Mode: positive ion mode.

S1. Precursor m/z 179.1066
strong (>30%): 81.070 [C6H9+ (C5H6O2 lost)] 91.054 [C7H7+ (C4H8O2 lost)] 93.070 [C7H9+ (C4H6O2 lost)] 95.049 [C6H7O+ (C5H8O lost)] 105.070 [C8H9+ (C3H6O2 lost)] 109.066 [C7H9O+ (C4H6O lost)] 119.086 [C9H11+ (C2H4O2 lost)] 133.065 [C9H9O+ (C2H6O lost)] 133.101 [C10H13+ (CH2O2 lost)] 135.081 [C9H11O+ (C2H4O lost)] 137.096 [C9H13O+ (C2H2O lost)] 151.112 [C10H15O+ (CO lost)] 161.097 [C11H13O+ (H2O lost)] 179.108 [precursor]
medium (5-30%): 57.034 [C3H5O+ (C8H10O lost)] 59.050 [C3H7O+ (C8H8O lost)] 67.055 [C5H7+ (C6H8O2 lost)] 69.070 [C5H9+ (C6H6O2 lost)] 79.054 [C6H7+ (C5H8O2 lost)] 81.034 [C5H5O+ (C6H10O lost)] 83.050 [C5H7O+ (C6H8O lost)] 95.086 [C7H11+ (C4H4O2 lost)] 97.065 [C6H9O+ (C5H6O lost)] 107.086 [C8H11+ (C3H4O2 lost)] 109.102 [C8H13+ (C3H2O2 lost)] 117.070 [C9H9+ (C2H6O2 lost)] 121.065 [C8H9O+ (C3H6O lost)] 121.101 [C9H13+ (C2H2O2 lost)] 123.044 [C7H7O2+ (C4H8 lost)] 123.081 [C8H11O+ (C3H4O lost)] 135.118 137.060 [C8H9O2+ (C3H6 lost)] 151.076 [C9H11O2+ (C2H4 lost)] 155.975 161.133 175.028
The ion is C11H15O2+.

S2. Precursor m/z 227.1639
strong (>30%): 57.070 [C4H9+ (C9H14O3 lost)] 67.054 [C5H7+ (C8H16O3 lost)] 81.070 [C6H9+ (C7H14O3 lost)] 83.086 [C6H11+ (C7H12O3 lost)] 93.070 [C7H9+ (C6H14O3 lost)] 95.086 [C7H11+ (C6H12O3 lost)] 97.065 [C6H9O+ (C7H14O2 lost)] 107.086 [C8H11+ (C5H12O3 lost)] 109.101 [C8H13+ (C5H10O3 lost)] 127.112 [C8H15O+ (C5H8O2 lost)] 133.101 [C10H13+ (C3H10O3 lost)] 173.133 [C13H17+ (3 H2O lost)] 191.143 [C13H19O+ (2 H2O lost)] 195.138 [C12H19O2+ (CH4O lost)] 209.154 [C13H21O2+ (H2O lost)] 227.163 [precursor]
medium (5-30%): 55.055 [C4H7+ (C9H16O3 lost)] 69.070 [C5H9+ (C8H14O3 lost)] 71.049 [C4H7O+ (C9H16O2 lost)] 79.054 [C6H7+ (C7H16O3 lost)] 85.065 [C5H9O+ (C8H14O2 lost)] 91.054 [C7H7+ (C6H16O3 lost)] 97.101 [C7H13+ (C6H10O3 lost)] 99.081 [C6H11O+ (C7H12O2 lost)] 105.070 [C8H9+ (C5H14O3 lost)] 111.081 [C7H11O+ (C6H12O2 lost)] 119.086 [C9H11+ (C4H12O3 lost)] 121.101 [C9H13+ (C4H10O3 lost)] 125.097 [C8H13O+ (C5H10O2 lost)] 131.086 [C10H11+ (C3H12O3 lost)] 135.117 [C10H15+ (C3H8O3 lost)] 149.132 [C11H17+ (C2H6O3 lost)] 163.148 [C12H19+ (CH2O2 + H2O lost)] 167.143 [C11H19O+ (C2H4O2 lost)] 175.148 194.118
The ion is C13H23O3+.

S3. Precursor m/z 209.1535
strong (>30%): 67.054 [C5H7+ (C8H14O2 lost)] 79.054 [C6H7+ (C7H14O2 lost)] 81.034 [C5H5O+ (C8H16O lost)] 81.070 [C6H9+ (C7H12O2 lost)] 83.049 [C5H7O+ (C8H14O lost)] 91.054 [C7H7+ (C6H14O2 lost)] 93.070 [C7H9+ (C6H12O2 lost)] 95.086 [C7H11+ (C6H10O2 lost)] 105.070 [C8H9+ (C5H12O2 lost)] 107.086 [C8H11+ (C5H10O2 lost)] 131.086 [C10H11+ (C3H10O2 lost)] 133.101 [C10H13+ (C3H8O2 lost)] 195.138 [C12H19O2+ (CH2 lost)] 209.154 [precursor]
medium (5-30%): 55.055 [C4H7+ (C9H14O2 lost)] 69.070 [C5H9+ (C8H12O2 lost)] 71.049 [C4H7O+ (C9H14O lost)] 83.086 [C6H11+ (C7H10O2 lost)] 85.065 [C5H9O+ (C8H12O lost)] 95.049 [C6H7O+ (C7H14O lost)] 97.065 [C6H9O+ (C7H12O lost)] 107.049 [C7H7O+ (C6H14O lost)] 109.065 [C7H9O+ (C6H12O lost)] 109.101 [C8H13+ (C5H8O2 lost)] 121.065 [C8H9O+ (C5H12O lost)] 121.101 [C9H13+ (C4H8O2 lost)] 123.080 [C8H11O+ (C5H10O lost)] 123.116 [C9H15+ (C4H6O2 lost)] 133.065 135.117 [C10H15+ (C3H6O2 lost)] 145.101 [C11H13+ (C2H8O2 lost)] 147.117 [C11H15+ (C2H6O2 lost)] 149.096 [C10H13O+ (C3H8O lost)] 149.132 [C11H17+ (C2H4O2 lost)] 191.107 195.174
The ion is C13H21O2+.

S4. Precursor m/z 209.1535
strong (>30%): 57.070 [C4H9+ (C9H12O2 lost)] 85.065 [C5H9O+ (C8H12O lost)] 109.065 [C7H9O+ (C6H12O lost)] 151.112 [C10H15O+ (C3H6O lost)] 209.154 [precursor]
medium (5-30%): 67.054 [C5H7+ (C8H14O2 lost)] 71.049 [C4H7O+ (C9H14O lost)] 79.054 [C6H7+ (C7H14O2 lost)] 81.070 [C6H9+ (C7H12O2 lost)] 83.049 [C5H7O+ (C8H14O lost)] 93.070 [C7H9+ (C6H12O2 lost)] 95.049 [C6H7O+ (C7H14O lost)] 95.085 [C7H11+ (C6H10O2 lost)] 97.065 [C6H9O+ (C7H12O lost)] 99.044 [C5H7O2+ (C8H14 lost)] 105.070 [C8H9+ (C5H12O2 lost)] 107.085 [C8H11+ (C5H10O2 lost)] 133.101 [C10H13+ (C3H8O2 lost)] 149.133 [C11H17+ (C2H4O2 lost)] 191.143 [C13H19O+ (H2O lost)] 194.117
weak (<5%): 55.018 69.070 91.054 121.101 131.086 [C10H11+ (C3H10O2 lost)] 135.081 135.117 147.116 167.143 195.138 [C12H19O2+ (CH2 lost)] 203.938
The ion is C13H21O2+.

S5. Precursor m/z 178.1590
strong (>30%): 178.159 [precursor]
medium (5-30%): 93.058 [C6H7N+•]
weak (<5%): 88.022 91.054 [C7H7+ (C5H13N lost)] 95.086 [C7H11+ (C5H9N lost)] 106.065 [C7H8N+ (C5H12 lost)] 107.073 [C7H9N+•] 122.104 150.026 155.975 160.120
Ion C12H20N+, likely [M+H]+ of C12H19N; structure open. Likely class: Pyridines and derivatives.
Ranked candidates for C12H19N [M+H]+: 22% 2-Heptylpyridine, CCCCCCCc1ccccn1 | 10% 4-heptylpyridine, CCCCCCCc1ccncc1 | 4% 3-Heptylpyridine, CCCCCCCc1cccnc1 | 3% 4-(5-methylhexyl)pyridine, CC(C)CCCCc1ccncc1 (in silico) | 61% none of these

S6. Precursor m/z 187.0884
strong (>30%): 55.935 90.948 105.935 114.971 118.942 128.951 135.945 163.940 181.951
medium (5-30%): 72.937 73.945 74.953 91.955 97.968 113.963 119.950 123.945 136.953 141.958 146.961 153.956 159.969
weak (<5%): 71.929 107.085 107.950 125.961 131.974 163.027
Unknown.

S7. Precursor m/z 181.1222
strong (>30%): 93.070 [C7H9+ (C4H8O2 lost)] 95.086 [C7H11+ (C4H6O2 lost)] 105.070 [C8H9+ (C3H8O2 lost)] 121.101 [C9H13+ (C2H4O2 lost)] 123.080 [C8H11O+ (C3H6O lost)] 163.112 [C11H15O+ (H2O lost)] 181.122 [precursor]
medium (5-30%): 67.054 [C5H7+ (C6H10O2 lost)] 71.049 [C4H7O+ (C7H10O lost)] 79.054 [C6H7+ (C5H10O2 lost)] 81.070 [C6H9+ (C5H8O2 lost)] 107.086 [C8H11+ (C3H6O2 lost)] 111.080 [C7H11O+ (C4H6O lost)] 119.086 [C9H11+ (C2H6O2 lost)] 135.117 [C10H15+ (CH2O2 lost)] 145.101 [C11H13+ (2 H2O lost)]
weak (<5%): 55.018 83.049 91.055 95.049 97.064 111.044 125.060 [C7H9O2+ (C4H8 lost)] 135.080
The ion is C11H17O2+.

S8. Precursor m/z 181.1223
strong (>30%): 57.070 [C4H9+ (C7H8O2 lost)] 79.054 [C6H7+ (C5H10O2 lost)] 85.065 [C5H9O+ (C6H8O lost)] 93.070 [C7H9+ (C4H8O2 lost)] 121.101 [C9H13+ (C2H4O2 lost)] 135.117 [C10H15+ (CH2O2 lost)] 163.112 [C11H15O+ (H2O lost)] 181.122 [precursor]
medium (5-30%): 67.054 [C5H7+ (C6H10O2 lost)] 69.070 [C5H9+ (C6H8O2 lost)] 81.070 [C6H9+ (C5H8O2 lost)] 83.049 [C5H7O+ (C6H10O lost)] 95.085 [C7H11+ (C4H6O2 lost)] 97.065 [C6H9O+ (C5H8O lost)] 107.049 [C7H7O+ (C4H10O lost)] 107.085 [C8H11+ (C3H6O2 lost)] 109.065 [C7H9O+ (C4H8O lost)] 119.086 [C9H11+ (C2H6O2 lost)] 121.065 [C8H9O+ (C3H8O lost)] 125.060 [C7H9O2+ (C4H8 lost)] 135.080 [C9H11O+ (C2H6O lost)] 145.101 [C11H13+ (2 H2O lost)]
weak (<5%): 55.018 55.055 81.033 91.054 [C7H7+ (C4H10O2 lost)] 95.050 [C6H7O+ (C5H10O lost)] 105.070 123.080 137.096 139.076 139.112
The ion is C11H17O2+.

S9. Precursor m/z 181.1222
strong (>30%): 71.049 [C4H7O+ (C7H10O lost)] 81.070 [C6H9+ (C5H8O2 lost)] 93.070 [C7H9+ (C4H8O2 lost)] 97.065 [C6H9O+ (C5H8O lost)] 99.044 [C5H7O2+ (C6H10 lost)] 121.101 [C9H13+ (C2H4O2 lost)] 123.081 [C8H11O+ (C3H6O lost)] 139.112 [C9H15O+ (C2H2O lost)] 163.112 [C11H15O+ (H2O lost)]
medium (5-30%): 67.054 [C5H7+ (C6H10O2 lost)] 69.070 [C5H9+ (C6H8O2 lost)] 79.054 [C6H7+ (C5H10O2 lost)] 83.049 [C5H7O+ (C6H10O lost)] 91.055 [C7H7+ (C4H10O2 lost)] 95.049 [C6H7O+ (C5H10O lost)] 95.086 [C7H11+ (C4H6O2 lost)] 105.070 [C8H9+ (C3H8O2 lost)] 107.086 [C8H11+ (C3H6O2 lost)] 119.086 [C9H11+ (C2H6O2 lost)] 121.064 [C8H9O+ (C3H8O lost)] 135.080 [C9H11O+ (C2H6O lost)] 135.117 [C10H15+ (CH2O2 lost)] 145.101 [C11H13+ (2 H2O lost)] 153.091 [C9H13O2+ (C2H4 lost)] 181.123 [precursor]
weak (<5%): 50.049 55.055 58.069 61.029 69.034 81.034 109.065 111.080 117.070 139.075
The ion is C11H17O2+.

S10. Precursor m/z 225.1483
strong (>30%): 95.086 [C7H11+ (C6H10O3 lost)] 183.138 [C11H19O2+ (C2H2O lost)] 207.138 [C13H19O2+ (H2O lost)] 225.148 [precursor]
medium (5-30%): 57.070 [C4H9+ (C9H12O3 lost)] 67.054 [C5H7+ (C8H14O3 lost)] 69.070 [C5H9+ (C8H12O3 lost)] 71.049 [C4H7O+ (C9H14O2 lost)] 71.086 [C5H11+ (C8H10O3 lost)] 79.054 [C6H7+ (C7H14O3 lost)] 81.070 [C6H9+ (C7H12O3 lost)] 83.049 [C5H7O+ (C8H14O2 lost)] 83.085 [C6H11+ (C7H10O3 lost)] 85.065 [C5H9O+ (C8H12O2 lost)] 93.070 [C7H9+ (C6H12O3 lost)] 95.049 [C6H7O+ (C7H14O2 lost)] 97.065 [C6H9O+ (C7H12O2 lost)] 99.044 [C5H7O2+ (C8H14O lost)] 99.080 [C6H11O+ (C7H10O2 lost)] 105.070 [C8H9+ (C5H12O3 lost)] 107.085 [C8H11+ (C5H10O3 lost)] 109.065 [C7H9O+ (C6H12O2 lost)] 109.101 [C8H13+ (C5H8O3 lost)] 111.080 [C7H11O+ (C6H10O2 lost)] 119.086 [C9H11+ (C4H10O3 lost)] 121.102 [C9H13+ (C4H8O3 lost)] 123.080 [C8H11O+ (C5H10O2 lost)] 147.117 [C11H15+ (C2H6O3 lost)] 154.063 [C8H10O3+•] 165.127 [C11H17O+ (C2H4O2 lost)] 179.143 [C12H19O+ (CH2O2 lost)] 194.117 195.138 [C12H19O2+ (CH2O lost)] 197.153 [C12H21O2+ (CO lost)]
weak (<5%): 113.059 [C6H9O2+ (C7H12O lost)] 167.143 [C11H19O+ (C2H2O2 lost)]
The ion is C13H21O3+.

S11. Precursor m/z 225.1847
strong (>30%): 57.070 [C4H9+ (C10H16O2 lost)] 67.054 [C5H7+ (C9H18O2 lost)] 69.070 [C5H9+ (C9H16O2 lost)] 71.049 [C4H7O+ (C10H18O lost)] 71.086 [C5H11+ (C9H14O2 lost)] 81.070 [C6H9+ (C8H16O2 lost)] 83.086 [C6H11+ (C8H14O2 lost)] 95.086 [C7H11+ (C7H14O2 lost)] 109.102 [C8H13+ (C6H12O2 lost)] 197.190 [C13H25O+ (CO lost)] 225.185 [precursor]
medium (5-30%): 55.055 [C4H7+ (C10H18O2 lost)] 69.921 75.023 81.034 [C5H5O+ (C9H20O lost)] 83.049 [C5H7O+ (C9H18O lost)] 85.029 [C4H5O2+ (C10H20 lost)] 85.065 [C5H9O+ (C9H16O lost)] 85.101 [C6H13+ (C8H12O2 lost)] 93.070 [C7H9+ (C7H16O2 lost)] 97.101 [C7H13+ (C7H12O2 lost)] 99.044 [C5H7O2+ (C9H18 lost)] 99.080 [C6H11O+ (C8H14O lost)] 105.070 [C8H9+ (C6H16O2 lost)] 107.085 [C8H11+ (C6H14O2 lost)] 123.117 [C9H15+ (C5H10O2 lost)] 125.020 127.076 [C7H11O2+ (C7H14 lost)] 127.112 [C8H15O+ (C6H10O lost)] 133.102 183.174 [C12H23O+ (C2H2O lost)] 194.118 195.138 [C12H19O2+ (C2H6 lost)] 195.175 [C13H23O+ (CH2O lost)] 201.973 207.139
The ion is C14H25O2+. Likely class: Fatty Acyls.

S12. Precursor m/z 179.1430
strong (>30%): 81.034 [C5H5O+ (C7H14 lost)] 95.049 [C6H7O+ (C6H12 lost)] 179.143 [precursor]
medium (5-30%): 55.055 [C4H7+ (C8H12O lost)] 57.070 [C4H9+ (C8H10O lost)] 67.054 [C5H7+ (C7H12O lost)] 68.940 79.054 [C6H7+ (C6H12O lost)] 81.070 [C6H9+ (C6H10O lost)] 93.070 [C7H9+ (C5H10O lost)] 95.086 [C7H11+ (C5H8O lost)] 96.938 105.070 [C8H9+ (C4H10O lost)] 107.086 [C8H11+ (C4H8O lost)] 109.101 [C8H13+ (C4H6O lost)] 119.086 [C9H11+ (C3H8O lost)] 123.080 [C8H11O+ (C4H8 lost)] 133.101 [C10H13+ (C2H6O lost)] 155.975 161.133 [C12H17+ (H2O lost)]
weak (<5%): 69.070 [C5H9+ (C7H10O lost)] 71.049 [C4H7O+ (C8H12 lost)] 83.086 90.948 91.054 [C7H7+ (C5H12O lost)] 97.101 109.065 [C7H9O+ (C5H10 lost)] 114.948 121.065 [C8H9O+ (C4H10 lost)] 121.102 [C9H13+ (C3H6O lost)] 123.116 135.117 [C10H15+ (C2H4O lost)] 137.096 [C9H13O+ (C3H6 lost)] 141.959 151.075 156.970
The ion is C12H19O+.

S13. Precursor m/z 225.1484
strong (>30%): 67.054 [C5H7+ (C8H14O3 lost)] 69.073 71.049 [C4H7O+ (C9H14O2 lost)] 81.070 [C6H9+ (C7H12O3 lost)] 93.070 [C7H9+ (C6H12O3 lost)] 95.085 [C7H11+ (C6H10O3 lost)] 99.044 [C5H7O2+ (C8H14O lost)] 109.101 [C8H13+ (C5H8O3 lost)] 195.138 [C12H19O2+ (CH2O lost)] 197.154 [C12H21O2+ (CO lost)] 225.149 [precursor]
medium (5-30%): 55.055 [C4H7+ (C9H14O3 lost)] 57.034 [C3H5O+ (C10H16O2 lost)] 57.070 [C4H9+ (C9H12O3 lost)] 79.054 [C6H7+ (C7H14O3 lost)] 81.034 [C5H5O+ (C8H16O2 lost)] 83.049 [C5H7O+ (C8H14O2 lost)] 83.085 [C6H11+ (C7H10O3 lost)] 85.029 [C4H5O2+ (C9H16O lost)] 85.065 [C5H9O+ (C8H12O2 lost)] 91.054 [C7H7+ (C6H14O3 lost)] 95.049 [C6H7O+ (C7H14O2 lost)] 97.064 [C6H9O+ (C7H12O2 lost)] 105.070 [C8H9+ (C5H12O3 lost)] 107.086 [C8H11+ (C5H10O3 lost)] 119.085 [C9H11+ (C4H10O3 lost)] 121.101 [C9H13+ (C4H8O3 lost)] 133.101 [C10H13+ (C3H8O3 lost)] 135.117 [C10H15+ (C3H6O3 lost)] 154.062 [C8H10O3+•] 189.164 194.117 195.087 195.103 195.173 207.138 [C13H19O2+ (H2O lost)]
The ion is C13H21O3+.

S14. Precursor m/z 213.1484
strong (>30%): 71.086 [C5H11+ (C7H10O3 lost)] 79.054 [C6H7+ (C6H14O3 lost)] 99.080 [C6H11O+ (C6H10O2 lost)] 149.133 [C11H17+ (CH2O2 + H2O lost)] 195.138 [C12H19O2+ (H2O lost)]
medium (5-30%): 67.054 [C5H7+ (C7H14O3 lost)] 69.070 [C5H9+ (C7H12O3 lost)] 81.070 [C6H9+ (C6H12O3 lost)] 93.070 [C7H9+ (C5H12O3 lost)] 97.065 [C6H9O+ (C6H12O2 lost)] 107.086 [C8H11+ (C4H10O3 lost)] 167.143 [C11H19O+ (CH2O2 lost)] 194.118 213.147 [precursor]
weak (<5%): 88.076 95.086 [C7H11+ (C5H10O3 lost)] 121.102 135.117 177.127 [C12H17O+ (2 H2O lost)]
The ion is C12H21O3+.

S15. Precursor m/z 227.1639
strong (>30%): 71.086 [C5H11+ (C8H12O3 lost)] 93.070 [C7H9+ (C6H14O3 lost)] 99.080 [C6H11O+ (C7H12O2 lost)] 191.143 [C13H19O+ (2 H2O lost)] 209.154 [C13H21O2+ (H2O lost)]
medium (5-30%): 55.055 [C4H7+ (C9H16O3 lost)] 67.054 [C5H7+ (C8H16O3 lost)] 69.070 [C5H9+ (C8H14O3 lost)] 71.049 [C4H7O+ (C9H16O2 lost)] 79.054 [C6H7+ (C7H16O3 lost)] 81.070 [C6H9+ (C7H14O3 lost)] 83.049 [C5H7O+ (C8H16O2 lost)] 83.086 [C6H11+ (C7H12O3 lost)] 95.049 [C6H7O+ (C7H16O2 lost)] 95.086 [C7H11+ (C6H12O3 lost)] 97.065 [C6H9O+ (C7H14O2 lost)] 107.086 [C8H11+ (C5H12O3 lost)] 109.101 [C8H13+ (C5H10O3 lost)] 121.065 [C8H9O+ (C5H14O2 lost)] 121.101 [C9H13+ (C4H10O3 lost)] 131.085 [C10H11+ (C3H12O3 lost)] 135.081 145.101 [C11H13+ (C2H10O3 lost)] 149.133 [C11H17+ (C2H6O3 lost)] 163.148 [C12H19+ (CH2O2 + H2O lost)] 173.133 [C13H17+ (3 H2O lost)] 195.102 195.138 [C12H19O2+ (CH4O lost)] 195.174
weak (<5%): 57.070 [C4H9+ (C9H14O3 lost)] 85.065 [C5H9O+ (C8H14O2 lost)] 100.113 127.111 [C8H15O+ (C5H8O2 lost)] 139.075 147.117 [C11H15+ (C2H8O3 lost)] 149.096 [C10H13O+ (C3H10O2 lost)]
The ion is C13H23O3+.

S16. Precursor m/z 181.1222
strong (>30%): 93.070 [C7H9+ (C4H8O2 lost)] 109.065 [C7H9O+ (C4H8O lost)] 121.102 [C9H13+ (C2H4O2 lost)] 123.081 [C8H11O+ (C3H6O lost)] 163.112 [C11H15O+ (H2O lost)] 181.123 [precursor]
medium (5-30%): 57.034 [C3H5O+ (C8H12O lost)] 67.054 [C5H7+ (C6H10O2 lost)] 69.070 [C5H9+ (C6H8O2 lost)] 71.049 [C4H7O+ (C7H10O lost)] 79.054 [C6H7+ (C5H10O2 lost)] 81.034 [C5H5O+ (C6H12O lost)] 81.070 [C6H9+ (C5H8O2 lost)] 83.049 [C5H7O+ (C6H10O lost)] 85.065 [C5H9O+ (C6H8O lost)] 95.049 [C6H7O+ (C5H10O lost)] 95.086 [C7H11+ (C4H6O2 lost)] 97.065 [C6H9O+ (C5H8O lost)] 99.044 [C5H7O2+ (C6H10 lost)] 105.070 [C8H9+ (C3H8O2 lost)] 107.086 [C8H11+ (C3H6O2 lost)] 111.044 [C6H7O2+ (C5H10 lost)] 111.081 [C7H11O+ (C4H6O lost)] 119.086 [C9H11+ (C2H6O2 lost)] 121.065 [C8H9O+ (C3H8O lost)] 135.081 [C9H11O+ (C2H6O lost)] 135.117 [C10H15+ (CH2O2 lost)] 139.112 [C9H15O+ (C2H2O lost)] 145.101 [C11H13+ (2 H2O lost)]
weak (<5%): 55.018 55.055 91.055 [C7H7+ (C4H10O2 lost)] 113.060 117.070 139.075
The ion is C11H17O2+.

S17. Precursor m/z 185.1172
strong (>30%): 107.086 [C8H11+ (C2H6O3 lost)] 121.101 [C9H13+ (CH2O2 + H2O lost)] 149.096 [C10H13O+ (2 H2O lost)]
medium (5-30%): 53.939 62.006 69.070 [C5H9+ (C5H8O3 lost)] 79.054 [C6H7+ (C4H10O3 lost)] 81.070 [C6H9+ (C4H8O3 lost)] 83.049 [C5H7O+ (C5H10O2 lost)] 91.055 [C7H7+ (C3H10O3 lost)] 93.070 [C7H9+ (C3H8O3 lost)] 103.940 105.070 [C8H9+ (C2H8O3 lost)] 109.065 [C7H9O+ (C3H8O2 lost)] 116.947 117.980 125.096 [C8H13O+ (C2H4O2 lost)] 131.085 [C10H11+ (3 H2O lost)] 146.041 161.946 167.107 [C10H15O2+ (H2O lost)]
weak (<5%): 57.070 [C4H9+ (C6H8O3 lost)] 93.009 111.969 159.032 169.201 179.956
Ion C10H17O3+, likely [M+H]+ of C10H16O3; structure open.
Ranked candidates for C10H16O3 [M+H]+: 16% 3-isopropenyl-6-oxoheptanoic acid, C=C(C)C(CCC(C)=O)CC(=O)O | 8% CC(=O)CCCCC1CCC(=O)O1 (in silico) | 76% none of these

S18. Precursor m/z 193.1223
strong (>30%): 81.070 [C6H9+ (C6H8O2 lost)] 95.086 [C7H11+ (C5H6O2 lost)] 105.070 [C8H9+ (C4H8O2 lost)] 119.085 [C9H11+ (C3H6O2 lost)] 147.117 [C11H15+ (CH2O2 lost)] 165.127 [C11H17O+ (CO lost)] 193.122 [precursor]
medium (5-30%): 57.070 [C4H9+ (C8H8O2 lost)] 67.054 [C5H7+ (C7H10O2 lost)] 69.070 [C5H9+ (C7H8O2 lost)] 79.054 [C6H7+ (C6H10O2 lost)] 81.034 [C5H5O+ (C7H12O lost)] 91.054 [C7H7+ (C5H10O2 lost)] 93.070 [C7H9+ (C5H8O2 lost)] 95.049 [C6H7O+ (C6H10O lost)] 107.049 [C7H7O+ (C5H10O lost)] 107.086 [C8H11+ (C4H6O2 lost)] 109.065 [C7H9O+ (C5H8O lost)] 109.101 [C8H13+ (C4H4O2 lost)] 121.101 [C9H13+ (C3H4O2 lost)] 123.080 [C8H11O+ (C4H6O lost)] 123.117 [C9H15+ (C3H2O2 lost)] 133.101 [C10H13+ (C2H4O2 lost)] 135.044 [C8H7O2+ (C4H10 lost)] 137.133 [C10H17+ (C2O2 lost)] 141.979 151.111 [C10H15O+ (C2H2O lost)] 169.974 170.973 175.111 [C12H15O+ (H2O lost)] 175.916
weak (<5%): 55.018 [C3H3O+ (C9H14O lost)] 97.065 [C6H9O+ (C6H8O lost)] 133.064 [C9H9O+ (C3H8O lost)] 137.096 [C9H13O+ (C3H4O lost)] 151.075 [C9H11O2+ (C3H6 lost)]
The ion is C12H17O2+.
